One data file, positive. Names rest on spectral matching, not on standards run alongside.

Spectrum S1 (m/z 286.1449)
intense, over 20% | 201.055 [C12H9O3+ (C5H11N lost)]	286.145 [C17H20NO3+ precursor]
moderate, 5 to 20% | 135.042	202.058
faint, up to 5% | 143.045	171.044 [C11H7O2+]	173.059 [C11H9O2+]
Neutral formula C17H19NO3 ([M+H]+); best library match Piperine, SMILES O=C(C=CC=Cc1ccc2c(c1)OCO2)N1CCCCC1. tR 234 s.

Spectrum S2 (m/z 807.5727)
intense, over 20% | 357.280 [C24H37O2+]	415.283	416.285	433.293
moderate, 5 to 20% | 358.285	431.249	434.297	449.258	807.575 [C48H80NaO8+ precursor]
faint, up to 5% | 417.293	788.526	805.520
Ion formula C48H80NaO8+; adduct and structure open. Estimated probability 1.00. tR 245 s.

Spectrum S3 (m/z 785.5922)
intense, over 20% | 357.280 [C24H37O2+]	358.283
moderate, 5 to 20% | 375.290 [C24H39O3+]
faint, up to 5% | 359.287	376.295
Ion formula C48H81O8+; adduct and structure open. Class: Steroids and steroid derivatives. Estimated probability 1.00. tR 246 s.

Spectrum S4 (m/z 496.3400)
intense, over 20% | 184.074	496.341 [C24H51NO7P+ precursor]
moderate, 5 to 20% | 104.104	313.275
faint, up to 5% | 88.038	125.002	185.074	258.105	314.278	393.236 [C19H38O6P+]	478.336
Ion formula C24H51NO7P+; adduct and structure open. Estimated probability 0.99. tR 265 s.

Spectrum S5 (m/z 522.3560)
intense, over 20% | 184.073 [C5H15NO4P+]	522.355 [C26H53NO7P+ precursor]
moderate, 5 to 20% | 104.104	163.081	504.362
faint, up to 5% | 175.153	177.090 [C11H13O2+]	236.205	241.169	272.138	339.289 [C21H39O3+]	340.287	348.122	418.149	436.166	460.299	468.275	468.336	478.517	482.706	487.303	496.180	499.183	511.937	519.255	519.296	520.397	520.615
Ion formula C26H53NO7P+; adduct and structure open. Estimated probability 0.98. tR 270 s.

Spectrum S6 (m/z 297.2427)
intense, over 20% | 183.138 [C11H19O2+]	251.237 [C17H31O+ (CH2O2 lost)]	279.230 [C18H31O2+ (H2O lost)]	297.242 [C18H33O3+ precursor]
moderate, 5 to 20% | 81.066	121.096	123.116 [C9H15+]	141.127 [C9H17O+]	153.127 [C10H17O+]	169.159 [C11H21O+]	184.140	252.241	261.222 [C18H29O+ (2 H2O lost)]
faint, up to 5% | 83.081	149.093	161.128	169.122 [C10H17O2+]	233.219
Ion formula C18H33O3+; adduct and structure open. Estimated probability 0.99. tR 284 s.

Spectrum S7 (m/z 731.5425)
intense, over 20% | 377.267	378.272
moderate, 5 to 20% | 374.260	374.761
Ion formula C42H76NaO8+; adduct and structure open. Estimated probability 0.99. tR 300 s.

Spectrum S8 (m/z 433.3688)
intense, over 20% | 151.075 [C9H11O2+]	191.107 [C12H15O2+]	205.120 [C13H17O2+]	295.299 [C20H39O+]	415.359 [C28H47O2+ (H2O lost)]	416.364
moderate, 5 to 20% | 81.069 [C6H9+]	109.100 [C8H13+]	135.081 [C9H11O+]	152.074	162.067	177.091 [C11H13O2+]	178.096	187.111 [C13H15O+]	192.112	206.127	219.149	296.300	387.319	397.344 [C28H45O+ (2 H2O lost)]	431.257	433.367 [C28H49O3+ precursor]
faint, up to 5% | 113.127	125.128	136.084	165.088	296.271	321.135
Ion formula probably C28H49O3+. Estimated probability 0.79. tR 312 s.

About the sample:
Species: Homo sapiens
Instrument: maXis
Run details: clinical group: healthy; material: feces
Title: DrugMetabolism
Tags: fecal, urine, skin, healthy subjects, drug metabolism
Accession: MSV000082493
